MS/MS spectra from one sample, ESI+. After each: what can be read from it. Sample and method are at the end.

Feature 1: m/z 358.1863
strong (>30%): 217.1224 [C14H17O2+] 245.1175 [C15H17O3+] 263.1282 [C15H19O4+ (loss of C2H9NO3)] 277.1437 [C16H21O4+ (loss of CH7NO3)] 281.1387 [C15H21O5+ (loss of C2H7NO2)] 291.1230 [C16H19O5+ (loss of CH9NO2)] 295.1543 [C16H23O5+ (loss of CH5NO2)] 305.1387 [C17H21O5+ (loss of 2 H2O + NH3)] 309.1337 [C16H21O6+ (loss of CH7NO)] 323.1492 [C17H23O6+ (loss of H2O + NH3)] 341.1598 [C17H25O7+ (loss of NH3)]
medium (5-30%): 196.1335 [C11H18NO2+] 203.1067 231.1022 [C14H15O3+] 259.1332 [C16H19O3+ (loss of CH9NO4)] 273.1125 [C16H17O4+ (loss of CH11NO3)] 305.1748 323.1853
Result: Composition C17H28NO7+; not identified further. Class: Prenol lipids. (p = 1.00). Observed at 6.4 min.

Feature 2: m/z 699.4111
strong (>30%): 93.0701 [C7H9+] 95.0857 [C7H11+] 97.0649 [C6H9O+] 121.1014 [C9H13+] 133.1013 [C10H13+] 135.1168 [C10H15+] 137.0963 [C9H13O+] 155.1068 [C9H15O2+] 163.1119 [C11H15O+] 181.1225 [C11H17O2+] 207.1377 [C13H19O2+] 221.1541 [C14H21O2+] 455.2439 [C27H35O6+] 663.3912 [C40H55O8+ (loss of 2 H2O)] 681.4025 [C40H57O9+ (loss of H2O)]
medium (5-30%): 113.0963 [C7H13O+] 119.0857 [C9H11+] 161.0962 [C11H13O+]
Result: Ion formula probably C40H59O10+. (p = 0.89). Observed at 7.2 min.

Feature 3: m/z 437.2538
strong (>30%): 81.0701 [C6H9+] 93.0700 [C7H9+] 107.0857 [C8H11+] 109.1013 [C8H13+] 119.0857 [C9H11+] 121.1013 [C9H13+] 145.1013 [C11H13+]
medium (5-30%): 95.0857 [C7H11+] 105.0700 [C8H9+] 131.0857 [C10H11+] 133.1013 [C10H13+] 143.0858 [C11H11+] 157.1015 [C12H13+] 159.1171 [C12H15+] 161.0963 [C11H13O+] 171.1168 [C13H15+] 173.0964 [C12H13O+] 197.1327 [C15H17+]
Result: Ion C24H37O7+, likely [M+H]+ of C24H36O7; structure open. (p = 0.96). Observed at 7.2 min.

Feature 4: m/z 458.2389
strong (>30%): 107.0857 [C8H11+] 109.0650 [C7H9O+] 303.1234 313.1438 [C19H21O4+] 331.1178 331.1548 [C19H23O5+] 345.1708 [C20H25O5+] 363.1433 [C19H23O7+ (loss of C3H13NO2)] 363.1814 [C20H27O6+ (loss of C2H9NO3)] 373.1650 [C21H25O6+ (loss of CH11NO3)] 377.1598 [C20H25O7+ (loss of C2H11NO2)] 391.1375 391.1761 [C21H27O7+ (loss of CH9NO2)] 405.1931 409.1495 409.1882 423.1629 423.2125
Result: Ion C22H36NO9+, likely [M+NH4]+ of C22H32O9; structure open. (p = 0.97). Observed at 7.3 min.

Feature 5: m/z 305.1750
strong (>30%): 131.0856 [C10H11+] 143.0857 [C11H11+] 145.1013 [C11H13+] 157.1014 [C12H13+] 159.1170 [C12H15+] 171.1170 [C13H15+] 185.1326 [C14H17+] 199.1483 213.1275 [C15H17O+ (loss of C3H8O3)] 227.1433 [C16H19O+ (loss of C2H6O3)] 231.1018 [C14H15O3+ (loss of C4H10O)] 245.1176 [C15H17O3+ (loss of C3H8O)] 245.1540 [C16H21O2+ (loss of C2H4O2)] 255.1383 259.1695 [C17H23O2+ (loss of CH2O2)] 273.1488 287.1644 [C18H23O3+ (loss of H2O)] 305.1751 [C18H25O4+ (precursor)]
Result: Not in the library, but it fragments like Damsin (C=C1C(=O)OC2C1CCC(C)C1CCC(=O)C12C) offset by +56.0262 = +C3H4O. That gives C18H24O4 ([M+H]+). The scaffold is a hypothesis. Observed at 8.0 min.

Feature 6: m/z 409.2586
strong (>30%): 105.0700 [C8H9+] 109.1013 [C8H13+] 119.0856 [C9H11+] 127.1118 [C8H15O+] 131.0856 [C10H11+] 143.0857 [C11H11+] 145.1013 [C11H13+] 157.1014 [C12H13+] 159.0806 [C11H11O+] 185.1326 [C14H17+] 195.1169 [C15H15+] 197.1326 [C15H17+] 213.1276 [C15H17O+]
medium (5-30%): 155.0856 [C12H11+] 169.1012 [C13H13+] 173.0963 [C12H13O+] 183.1169 [C14H15+] 299.2004 [C20H27O2+]
Result: Composition C23H37O6+; not identified further. (p = 1.00). Observed at 8.0 min.

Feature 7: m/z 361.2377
strong (>30%): 109.1013 [C8H13+] 127.1119 [C8H15O+] 133.1013 [C10H13+] 145.1013 [C11H13+] 161.0963 [C11H13O+] 175.1120 [C12H15O+] 215.1434 [C15H19O+]
medium (5-30%): 95.0856 [C7H11+] 105.0701 [C8H9+] 107.0856 [C8H11+] 119.0857 [C9H11+] 131.0858 [C10H11+] 143.0857 [C11H11+] 147.0806 [C10H11O+] 157.1014 [C12H13+] 173.0964 [C12H13O+] 197.1326 [C15H17+] 283.2062 [C20H27O+ (loss of C2H6O3)]
Result: Composition C22H33O4+; not identified further. (p = 1.00). Observed at 8.3 min.

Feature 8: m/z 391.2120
strong (>30%): 149.0235 [C8H5O3+] 391.2118 [C22H31O6+ (precursor)]
medium (5-30%): 81.0701 [C6H9+] 93.0700 [C7H9+] 95.0857 [C7H11+] 107.0856 [C8H11+] 109.0649 [C7H9O+] 119.0856 [C9H11+] 121.1015 [C9H13+] 133.1013 [C10H13+] 145.1013 [C11H13+] 157.1015 [C12H13+] 159.1171 [C12H15+] 171.1169 [C13H15+] 173.0810 [C8H13O4+] 183.1167 [C14H15+] 373.2010 [C22H29O5+ (loss of H2O)] 374.1917
Result: Composition C22H31O6+; not identified further. (p = 0.99). Observed at 8.8 min.

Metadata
Source given for the study: environmental samples
Acquired on: Q Exactive
Study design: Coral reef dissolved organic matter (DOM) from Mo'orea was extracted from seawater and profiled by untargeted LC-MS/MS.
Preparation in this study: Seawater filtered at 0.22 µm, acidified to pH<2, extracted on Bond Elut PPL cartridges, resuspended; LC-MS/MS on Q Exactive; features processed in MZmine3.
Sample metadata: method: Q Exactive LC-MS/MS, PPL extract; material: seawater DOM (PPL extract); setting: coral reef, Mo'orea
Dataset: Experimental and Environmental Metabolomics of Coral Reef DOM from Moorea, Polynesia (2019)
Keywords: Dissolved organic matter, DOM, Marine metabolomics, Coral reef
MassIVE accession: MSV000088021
